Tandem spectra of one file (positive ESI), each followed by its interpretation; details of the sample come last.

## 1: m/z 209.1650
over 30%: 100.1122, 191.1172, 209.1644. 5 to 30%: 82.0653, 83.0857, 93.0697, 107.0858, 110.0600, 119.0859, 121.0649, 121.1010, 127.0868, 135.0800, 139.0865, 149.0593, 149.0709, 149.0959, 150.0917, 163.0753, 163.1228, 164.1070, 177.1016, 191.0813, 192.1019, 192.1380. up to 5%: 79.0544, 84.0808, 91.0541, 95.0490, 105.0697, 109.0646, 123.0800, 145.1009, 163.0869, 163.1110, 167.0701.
The ion is C12H21N2O+. Retention time: 3.0 min.

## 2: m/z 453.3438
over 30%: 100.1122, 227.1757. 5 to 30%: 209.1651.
The ion is C24H45N4O4+. Retention time: 3.0 min.

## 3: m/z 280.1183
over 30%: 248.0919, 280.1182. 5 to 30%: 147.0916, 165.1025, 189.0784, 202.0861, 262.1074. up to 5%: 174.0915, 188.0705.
The ion is C14H18NO5+. Retention time: 3.0 min.

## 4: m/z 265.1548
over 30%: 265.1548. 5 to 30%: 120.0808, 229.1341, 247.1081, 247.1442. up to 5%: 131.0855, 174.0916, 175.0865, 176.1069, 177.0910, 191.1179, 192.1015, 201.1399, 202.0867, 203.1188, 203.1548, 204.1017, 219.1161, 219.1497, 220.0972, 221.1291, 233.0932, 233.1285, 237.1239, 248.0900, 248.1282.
The ion is C14H21N2O3+. Retention time: 3.0 min.

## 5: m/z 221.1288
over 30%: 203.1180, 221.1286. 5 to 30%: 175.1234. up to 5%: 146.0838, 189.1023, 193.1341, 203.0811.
C12H17N2O2+; most likely C12H16N2O2 as [M+H]+. No structure assigned. Retention time: 3.1 min.

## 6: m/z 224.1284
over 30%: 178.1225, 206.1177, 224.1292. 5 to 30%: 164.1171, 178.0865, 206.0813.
The ion is C12H18NO3+. Likely class: Carboxylic acids and derivatives. Retention time: 3.2 min.

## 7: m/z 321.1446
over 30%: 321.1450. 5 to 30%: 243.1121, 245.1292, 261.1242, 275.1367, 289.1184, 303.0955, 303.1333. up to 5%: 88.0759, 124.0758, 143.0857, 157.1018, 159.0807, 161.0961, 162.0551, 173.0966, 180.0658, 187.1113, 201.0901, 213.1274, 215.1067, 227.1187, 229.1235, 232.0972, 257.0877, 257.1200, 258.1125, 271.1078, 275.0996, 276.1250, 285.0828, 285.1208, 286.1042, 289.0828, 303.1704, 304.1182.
The ion is C16H21N2O5+. Retention time: 3.2 min.

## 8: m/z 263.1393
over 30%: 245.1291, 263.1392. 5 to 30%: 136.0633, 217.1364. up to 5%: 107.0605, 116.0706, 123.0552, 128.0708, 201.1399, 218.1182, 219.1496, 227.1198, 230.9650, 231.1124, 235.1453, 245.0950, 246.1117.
The ion is C14H19N2O3+. Retention time: 3.3 min.

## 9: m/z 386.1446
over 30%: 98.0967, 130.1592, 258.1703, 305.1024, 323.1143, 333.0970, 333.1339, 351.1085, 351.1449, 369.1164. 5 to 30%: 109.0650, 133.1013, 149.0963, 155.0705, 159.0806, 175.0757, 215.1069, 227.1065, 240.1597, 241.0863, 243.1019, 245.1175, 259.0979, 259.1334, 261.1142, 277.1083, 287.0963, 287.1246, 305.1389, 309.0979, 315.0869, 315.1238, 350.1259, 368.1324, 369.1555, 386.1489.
The ion is C17H24NO9+. Retention time: 3.1 min.

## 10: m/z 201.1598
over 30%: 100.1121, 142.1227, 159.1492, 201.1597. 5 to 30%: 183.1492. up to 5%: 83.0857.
Putatively N,n'-diacetyl-1,6-diaminohexane (C10H20N2O2, [M+H]+): CC(=O)NCCCCCCNC(C)=O. Retention time: 3.1 min.

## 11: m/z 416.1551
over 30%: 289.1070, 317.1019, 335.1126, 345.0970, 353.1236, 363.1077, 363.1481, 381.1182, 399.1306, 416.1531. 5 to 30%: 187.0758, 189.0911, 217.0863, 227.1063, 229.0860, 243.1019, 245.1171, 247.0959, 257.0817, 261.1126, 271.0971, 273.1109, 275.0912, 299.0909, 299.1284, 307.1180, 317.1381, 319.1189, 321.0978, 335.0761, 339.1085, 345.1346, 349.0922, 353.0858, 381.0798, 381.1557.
C18H26NO10+; most likely C18H22O10 as [M+NH4]+. No structure assigned. Retention time: 3.1 min.

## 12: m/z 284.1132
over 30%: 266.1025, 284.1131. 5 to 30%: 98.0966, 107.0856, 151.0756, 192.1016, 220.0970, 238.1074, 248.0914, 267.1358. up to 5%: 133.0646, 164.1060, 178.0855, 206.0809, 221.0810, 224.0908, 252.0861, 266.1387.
C13H18NO6+; most likely C13H17NO6 as [M+H]+. No structure assigned. Retention time: 3.2 min.

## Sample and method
Source given for the study: environmental samples
Acquired on: Q Exactive
Study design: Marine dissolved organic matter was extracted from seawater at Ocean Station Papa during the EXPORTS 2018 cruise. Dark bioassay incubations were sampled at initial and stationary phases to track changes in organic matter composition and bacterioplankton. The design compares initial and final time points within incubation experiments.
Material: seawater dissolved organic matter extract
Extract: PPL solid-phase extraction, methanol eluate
Setting: dark incubation experiment
Project: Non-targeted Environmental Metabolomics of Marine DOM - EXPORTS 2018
